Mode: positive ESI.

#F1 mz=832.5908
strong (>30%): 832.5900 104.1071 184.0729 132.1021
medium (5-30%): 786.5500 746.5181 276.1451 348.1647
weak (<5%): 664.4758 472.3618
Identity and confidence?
Fragments are those of a phosphatidylcholine. Mass fits PC 40:7, C48H82NO8P, as [M+H]+. Only the total of carbons and double bonds is known. Retention time: 20.0 min.
Fragment ions: 104.1071: C5H14NO+ | 132.1021: C6H14NO2+ | 184.0729: C9H12O4+• | 746.5181: C43H73NO7P+ loss of C5H10O | 832.5900: C48H83NO8P+ (precursor)

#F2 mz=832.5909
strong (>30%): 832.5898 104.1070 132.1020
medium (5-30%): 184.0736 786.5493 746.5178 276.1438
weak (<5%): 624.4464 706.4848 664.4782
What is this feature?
PC 40:7, C48H82NO8P, [M+H]+; phosphatidylcholine by its class-specific fragments. Only the total of carbons and double bonds is known. Retention time: 20.0 min.
Fragment ions: 104.1070: C5H14NO+ | 132.1020: C6H14NO2+ | 184.0736: C5H15NO4P+ | 706.4848: C40H69NO7P+ | 746.5178: C43H73NO7P+ loss of C5H10O | 786.5493: C46H77NO7P+ loss of C2H6O | 832.5898: C48H83NO8P+ (precursor)

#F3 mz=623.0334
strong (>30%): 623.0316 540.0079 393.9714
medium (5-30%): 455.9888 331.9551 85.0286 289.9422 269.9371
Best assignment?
No confident match or formula. Retention time: 20.1 min.

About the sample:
Source: Orbicella faveolata
Instrument: impact II
Preparation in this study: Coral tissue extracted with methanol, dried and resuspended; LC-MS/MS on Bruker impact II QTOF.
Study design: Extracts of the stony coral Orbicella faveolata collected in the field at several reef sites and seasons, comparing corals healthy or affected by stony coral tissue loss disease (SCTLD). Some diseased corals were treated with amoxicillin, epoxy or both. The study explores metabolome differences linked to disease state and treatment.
Health: healthy (SCTLD absent)
Material: coral tissue extract
Setting: Looe
Time: Summer
Study: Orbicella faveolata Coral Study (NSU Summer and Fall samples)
